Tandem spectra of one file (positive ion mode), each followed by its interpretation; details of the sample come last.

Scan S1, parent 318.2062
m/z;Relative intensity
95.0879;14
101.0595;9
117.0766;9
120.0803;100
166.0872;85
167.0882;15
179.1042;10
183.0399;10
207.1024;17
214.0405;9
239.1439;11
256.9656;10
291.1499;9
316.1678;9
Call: The ion is C19H28NO3+. Class: Carboxylic acids and derivatives. Confidence 1.00. Observed at 246 s.
Peaks: 239.1439 = C17H19O+ loss of C2H9NO2; 207.1024 = C12H15O3+ loss of C7H13N; 166.0872 = C9H12NO2+ loss of C10H16O; 120.0803 = C8H10N+ loss of C11H18O3; 101.0595 = C5H9O2+

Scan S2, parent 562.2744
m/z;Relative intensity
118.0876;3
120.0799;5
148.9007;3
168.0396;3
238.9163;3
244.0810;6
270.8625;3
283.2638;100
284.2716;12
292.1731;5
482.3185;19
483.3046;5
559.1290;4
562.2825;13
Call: No confident match or formula. Observed at 320 s.

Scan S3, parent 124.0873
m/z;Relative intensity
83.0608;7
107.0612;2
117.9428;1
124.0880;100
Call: The ion is C6H10N3+. Confidence 1.00. Observed at 584 s.
Peaks: 124.0880 = precursor; 107.0612 = C6H7N2+ loss of NH3; 83.0608 = C4H7N2+ loss of C2H3N

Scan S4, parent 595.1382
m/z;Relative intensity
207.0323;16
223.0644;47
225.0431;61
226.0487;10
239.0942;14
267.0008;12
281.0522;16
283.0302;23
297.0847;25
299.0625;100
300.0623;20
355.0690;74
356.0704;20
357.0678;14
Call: No confident match or formula. Observed at 572 s.

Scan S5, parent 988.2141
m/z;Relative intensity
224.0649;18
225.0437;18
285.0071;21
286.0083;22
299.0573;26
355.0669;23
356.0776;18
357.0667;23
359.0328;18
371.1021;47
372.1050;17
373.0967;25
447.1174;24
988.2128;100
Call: No confident match or formula. Observed at 533 s.

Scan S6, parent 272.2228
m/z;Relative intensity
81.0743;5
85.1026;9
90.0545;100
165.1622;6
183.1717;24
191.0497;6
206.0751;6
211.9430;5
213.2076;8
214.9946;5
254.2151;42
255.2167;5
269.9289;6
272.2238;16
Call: Ion C15H30NO3+, likely [M+H]+ of C15H29NO3; structure open. Confidence 0.97. Observed at 251 s.
Structure candidates for C15H29NO3 [M+H]+, most likely first: 3-(dodecanoylamino)propanoic acid, CCCCCCCCCCCC(=O)NCCC(=O)O (0.38); 2-(dodecanoylamino)propanoic acid, CCCCCCCCCCCC(=O)NC(C)C(=O)O (0.04); N-Dodecanoyl-N-methylglycine, CCCCCCCCCCCC(=O)N(C)CC(=O)O (0.04); not listed (0.54)
Peaks: 272.2238 = precursor; 90.0545 = C3H8NO2+ loss of C12H22O

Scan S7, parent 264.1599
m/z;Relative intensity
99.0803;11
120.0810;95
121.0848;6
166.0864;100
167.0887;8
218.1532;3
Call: C15H21NO3, seen as [M+H]+. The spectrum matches Phe-C6:0, O=C(CCCCC)NC(Cc1ccccc1)C(=O)O (MSI level 2). Stereochemistry is not determined. Observed at 193 s.
Peaks: 218.1532 = C14H20NO+ loss of CH2O2; 166.0864 = C9H12NO2+ loss of C6H10O; 120.0810 = C8H10N+ phenylalanine immonium; 99.0803 = C6H11O+ loss of C9H11NO2

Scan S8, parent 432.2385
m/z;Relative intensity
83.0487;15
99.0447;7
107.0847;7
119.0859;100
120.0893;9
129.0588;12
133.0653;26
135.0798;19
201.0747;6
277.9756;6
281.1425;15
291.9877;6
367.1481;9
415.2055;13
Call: The ion is C24H34NO6+. Confidence 0.96. Observed at 236 s.
Peaks: 281.1425 = C18H19NO2+•; 201.0747 = C9H13O5+; 135.0798 = C9H11O+; 133.0653 = C9H9O+; 119.0859 = C9H11+; 107.0847 = C8H11+; 99.0447 = C5H7O2+; 83.0487 = C5H7O+

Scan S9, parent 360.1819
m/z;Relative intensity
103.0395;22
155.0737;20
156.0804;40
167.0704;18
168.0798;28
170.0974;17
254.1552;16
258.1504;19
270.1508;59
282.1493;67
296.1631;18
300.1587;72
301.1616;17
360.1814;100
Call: Ion C20H26NO5+, likely [M+H]+ of C20H25NO5; structure open. Confidence 0.96. Observed at 188 s.
Peaks: 360.1814 = precursor; 300.1587 = C18H22NO3+ loss of C2H4O2; 296.1631 = C19H22NO2+ loss of CH2O2 + H2O; 282.1493 = C18H20NO2+ loss of C2H6O3; 270.1508 = C17H20NO2+ loss of C3H6O3; 258.1504 = C16H20NO2+ loss of C4H6O3; 254.1552 = C17H20NO+ loss of C3H6O4; 170.0974 = C12H12N+ loss of C8H14O5; 168.0798 = C12H10N+ loss of C8H16O5; 167.0704 = C9H11O3+ loss of C11H15NO2; 156.0804 = C11H10N+; 155.0737 = C11H9N+•; 103.0395 = C4H7O3+

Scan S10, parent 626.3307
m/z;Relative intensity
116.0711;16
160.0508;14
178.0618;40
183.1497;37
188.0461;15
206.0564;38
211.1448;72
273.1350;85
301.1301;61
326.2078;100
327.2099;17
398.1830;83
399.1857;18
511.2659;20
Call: Ion C31H44N7O7+, likely [M+H]+ of C31H43N7O7; structure open. Confidence 0.96. Observed at 187 s.
Peaks: 398.1830 = C20H24N5O4+; 211.1448 = C11H19N2O2+; 206.0564 = C9H8N3O3+; 188.0461 = C9H6N3O2+; 183.1497 = C10H19N2O+; 178.0618 = C8H8N3O2+; 160.0508 = C8H6N3O+; 116.0711 = C5H10NO2+

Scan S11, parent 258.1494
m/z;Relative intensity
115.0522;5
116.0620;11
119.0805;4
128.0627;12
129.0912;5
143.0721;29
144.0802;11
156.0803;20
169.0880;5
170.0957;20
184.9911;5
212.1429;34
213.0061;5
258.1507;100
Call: Ion C16H20NO2+, likely [M+H]+ of C16H19NO2; structure open. Confidence 0.92. Observed at 248 s.
Structure candidates for C16H19NO2 [M+H]+, most likely first: 4-methyl-2-(naphthalen-2-ylamino)pentanoic acid, CC(C)CC(Nc1ccc2ccccc2c1)C(=O)O (0.14); 2-(naphthalen-2-ylamino)hexanoic acid, CCCCC(Nc1ccc2ccccc2c1)C(=O)O (0.05); not listed (0.81)
Peaks: 258.1507 = precursor; 212.1429 = C15H18N+ loss of CH2O2; 170.0957 = C12H12N+ loss of C4H8O2; 169.0880 = C12H11N+•; 156.0803 = C11H10N+ loss of C5H10O2; 144.0802 = C10H10N+ loss of C6H10O2; 143.0721 = C10H9N+•; 129.0912 = C7H13O2+ loss of C9H7N; 128.0627 = C10H8+•; 116.0620 = C9H8+•

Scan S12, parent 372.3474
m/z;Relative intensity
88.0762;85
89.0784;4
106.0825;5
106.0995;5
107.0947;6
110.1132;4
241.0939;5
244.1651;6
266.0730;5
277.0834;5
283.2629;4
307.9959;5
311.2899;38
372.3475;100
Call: The ion is C22H46NO3+. Confidence 0.98. Observed at 311 s.
Structure candidates for C22H45NO3 [M+H]+, most likely first: 2-(2-hydroxyethylamino)ethyl octadecanoate, CCCCCCCCCCCCCCCCCC(=O)OCCNCCO (0.10); N,N-bis(2-hydroxyethyl)octadecanamide, CCCCCCCCCCCCCCCCCC(=O)N(CCO)CCO (0.04); not listed (0.86)
Peaks: 372.3475 = precursor; 283.2629 = C18H35O2+ loss of C4H11NO; 88.0762 = C4H10NO+

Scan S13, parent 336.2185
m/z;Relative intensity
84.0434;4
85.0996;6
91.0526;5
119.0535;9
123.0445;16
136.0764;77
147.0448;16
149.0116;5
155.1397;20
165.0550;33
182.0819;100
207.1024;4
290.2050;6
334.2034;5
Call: Tentative: C10:0 N-Acyl Tyrosine (C19H29NO4, [M+H]+), CCCCCCCCCC(=O)NC(Cc1ccc(O)cc1)C(=O)O, or a close isomer. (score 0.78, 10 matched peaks). Observed at 223 s.
Peaks: 182.0819 = C9H12NO3+ loss of C10H18O; 165.0550 = C9H9O3+ loss of C10H21NO; 147.0448 = C9H7O2+ loss of C10H23NO2; 136.0764 = C8H10NO+; 123.0445 = C7H7O2+

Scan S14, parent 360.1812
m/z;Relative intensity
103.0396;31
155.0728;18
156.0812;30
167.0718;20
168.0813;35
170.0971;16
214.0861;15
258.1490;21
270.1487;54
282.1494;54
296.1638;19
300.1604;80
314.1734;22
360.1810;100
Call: Ion C20H26NO5+, likely [M+H]+ of C20H25NO5; structure open. Confidence 0.95. Observed at 188 s.
Peaks: 314.1734 = C19H24NO3+ loss of CH2O2; 300.1604 = C18H22NO3+ loss of C2H4O2; 296.1638 = C19H22NO2+ loss of CH2O2 + H2O; 282.1494 = C18H20NO2+ loss of C2H6O3; 270.1487 = C17H20NO2+ loss of C3H6O3; 258.1490 = C16H20NO2+ loss of C4H6O3; 214.0861 = C13H12NO2+ loss of C7H14O3; 170.0971 = C12H12N+ loss of C8H14O5; 168.0813 = C12H10N+ loss of C8H16O5; 167.0718 = C9H11O3+ loss of C11H15NO2; 156.0812 = C11H10N+; 155.0728 = C11H9N+•; 103.0396 = C4H7O3+

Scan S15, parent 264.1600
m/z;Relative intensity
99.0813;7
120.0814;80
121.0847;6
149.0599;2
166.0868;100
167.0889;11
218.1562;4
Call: Phe-C6:0, C15H21NO3, [M+H]+, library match (level 2). SMILES CCCCCC(=O)NC(Cc1ccccc1)C(=O)O. Observed at 193 s.
Peaks: 166.0868 = C9H12NO2+ loss of C6H10O; 149.0599 = C9H9O2+ loss of C6H13NO; 120.0814 = C8H10N+ phenylalanine immonium; 99.0813 = C6H11O+ loss of C9H11NO2

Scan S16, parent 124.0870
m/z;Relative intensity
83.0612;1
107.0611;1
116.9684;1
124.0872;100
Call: The ion is C6H10N3+. Confidence 0.99. Observed at 475 s.
Peaks: 124.0872 = precursor; 107.0611 = C6H7N2+ loss of NH3; 83.0612 = C4H7N2+ loss of C2H3N

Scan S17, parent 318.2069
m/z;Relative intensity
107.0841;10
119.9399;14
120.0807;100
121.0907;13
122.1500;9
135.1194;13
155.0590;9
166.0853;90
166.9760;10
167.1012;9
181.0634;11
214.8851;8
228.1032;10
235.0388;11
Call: The ion is C19H28NO3+. Confidence 1.00. Observed at 246 s.
Peaks: 166.0853 = C9H12NO2+ loss of C10H16O; 120.0807 = C8H10N+ loss of C11H18O3

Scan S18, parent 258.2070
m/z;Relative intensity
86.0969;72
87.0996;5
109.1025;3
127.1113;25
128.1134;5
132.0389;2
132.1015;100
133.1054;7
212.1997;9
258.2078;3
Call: Ion C14H28NO3+, likely [M+H]+ of C14H27NO3; structure open. Class: Carboxylic acids and derivatives. Confidence 0.99. Observed at 222 s.
Structure candidates for C14H27NO3 [M+H]+, most likely first: Leu-C8:0, CCCCCCCC(=O)NC(CC(C)C)C(=O)O (0.14); 3-methyl-2-(octanoylamino)pentanoic acid, CCCCCCCC(=O)NC(C(=O)O)C(C)CC (in silico) (0.06); not listed (0.80)
Peaks: 258.2078 = precursor; 212.1997 = C13H26NO+ loss of CH2O2; 132.1015 = C6H14NO2+ loss of C8H14O; 127.1113 = C8H15O+ loss of C6H13NO2; 86.0969 = C5H12N+ loss of C9H16O3

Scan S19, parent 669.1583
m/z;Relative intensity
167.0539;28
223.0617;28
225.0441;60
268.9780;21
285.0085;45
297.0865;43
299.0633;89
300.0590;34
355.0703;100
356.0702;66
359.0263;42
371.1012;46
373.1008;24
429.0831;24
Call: No confident match or formula. Observed at 566 s.

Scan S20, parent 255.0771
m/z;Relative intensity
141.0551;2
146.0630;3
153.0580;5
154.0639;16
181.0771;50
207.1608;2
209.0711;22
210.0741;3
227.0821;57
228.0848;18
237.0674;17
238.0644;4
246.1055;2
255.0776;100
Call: Ion C14H11N2O3+, likely [M+H]+ of C14H10N2O3; structure open. Confidence 0.95. Observed at 187 s.
Structure candidates for C14H10N2O3 [M+H]+, most likely first: 9H-Pyrido(3,4-b)indole-3-carboxylic acid, 1-acetyl-, CC(=O)c1nc(C(=O)O)cc2c1[nH]c1ccccc12 (0.15); O=C(O)c1cc2c([nH]c3ccccc32)c(C=CO)n1 (in silico) (0.10); not listed (0.75)
Peaks: 255.0776 = precursor; 237.0674 = C14H9N2O2+ loss of H2O; 227.0821 = C13H11N2O2+ loss of CO; 209.0711 = C13H9N2O+ loss of CH2O2; 181.0771 = C12H9N2+ loss of C2H2O3

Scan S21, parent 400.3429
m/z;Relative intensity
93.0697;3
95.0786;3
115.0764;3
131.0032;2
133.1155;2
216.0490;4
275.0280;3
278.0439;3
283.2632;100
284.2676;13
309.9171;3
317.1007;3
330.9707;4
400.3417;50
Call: The ion is C23H46NO4+. Confidence 0.93. Observed at 289 s.
Peaks: 400.3417 = precursor; 283.2632 = C18H35O2+ loss of C5H11NO2

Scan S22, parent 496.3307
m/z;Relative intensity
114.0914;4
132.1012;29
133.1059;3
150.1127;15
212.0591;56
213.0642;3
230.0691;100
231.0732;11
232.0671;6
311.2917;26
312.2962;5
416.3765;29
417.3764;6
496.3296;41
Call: Ion C24H50NO7S+, likely [M+H]+ of C24H49NO7S; structure open. Confidence 0.91. Observed at 353 s.
Structure candidates for C24H49NO7S [M+H]+, most likely first: CCCCCCCCCCCCCCCCCC(=O)OCCN(CCO)CCOS(=O)(=O)O (in silico) (0.21); not listed (0.79)
Peaks: 496.3296 = precursor; 416.3765 = C24H50NO4+ loss of SO3; 230.0691 = C6H16NO6S+; 212.0591 = C6H14NO5S+; 150.1127 = C6H16NO3+; 132.1012 = C6H14NO2+

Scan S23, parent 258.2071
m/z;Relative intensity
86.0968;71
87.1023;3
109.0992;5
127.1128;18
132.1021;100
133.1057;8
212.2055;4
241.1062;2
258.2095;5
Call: Ion C14H28NO3+, likely [M+H]+ of C14H27NO3; structure open. Confidence 1.00. Observed at 223 s.
Structure candidates for C14H27NO3 [M+H]+, most likely first: Leu-C8:0, CCCCCCCC(=O)NC(CC(C)C)C(=O)O (0.14); 3-methyl-2-(octanoylamino)pentanoic acid, CCCCCCCC(=O)NC(C(=O)O)C(C)CC (in silico) (0.06); not listed (0.80)
Peaks: 258.2095 = precursor; 132.1021 = C6H14NO2+ loss of C8H14O; 127.1128 = C8H15O+ loss of C6H13NO2; 86.0968 = C5H12N+ loss of C9H16O3

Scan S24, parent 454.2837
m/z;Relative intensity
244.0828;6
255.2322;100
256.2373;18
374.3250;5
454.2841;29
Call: No annotation. Observed at 268 s.

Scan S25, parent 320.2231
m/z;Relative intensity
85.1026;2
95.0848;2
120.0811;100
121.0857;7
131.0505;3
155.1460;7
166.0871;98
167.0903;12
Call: Level 2: Phe-C10:0 | C19H29NO3 | [M+H]+ | CCCCCCCCCC(=O)NC(Cc1ccccc1)C(=O)O Isomers are not excluded. Observed at 266 s.
Peaks: 166.0871 = C9H12NO2+ loss of C10H18O; 131.0505 = C9H7O+ loss of C10H23NO2; 120.0811 = C8H10N+ phenylalanine immonium; 95.0848 = C7H11+

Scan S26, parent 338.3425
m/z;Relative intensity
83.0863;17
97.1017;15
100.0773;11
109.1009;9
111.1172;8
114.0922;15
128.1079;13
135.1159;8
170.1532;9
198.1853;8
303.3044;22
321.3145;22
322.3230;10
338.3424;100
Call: Ion C22H44NO+, likely [M+H]+ of C22H43NO; structure open. Class: Fatty Acyls. Confidence 0.95. Observed at 463 s.
Peaks: 338.3424 = precursor; 321.3145 = C22H41O+ loss of NH3; 303.3044 = C22H39+ loss of H2O + NH3; 198.1853 = C12H24NO+ loss of C10H20; 170.1532 = C10H20NO+ loss of C12H24; 135.1159 = C10H15+; 128.1079 = C7H14NO+; 114.0922 = C6H12NO+; 111.1172 = C8H15+; 109.1009 = C8H13+; 97.1017 = C7H13+; 83.0863 = C6H11+

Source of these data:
Study organism: Homo sapiens
MS platform: maXis
Medium: tryptic soy broth
Extract: SPE, 100% methanol elution
Material: culture supernatant
Setting: anaerobic
Method: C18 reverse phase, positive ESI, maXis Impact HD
Dataset: HMP cultures full set
Tags: bacteria, cultures, gut
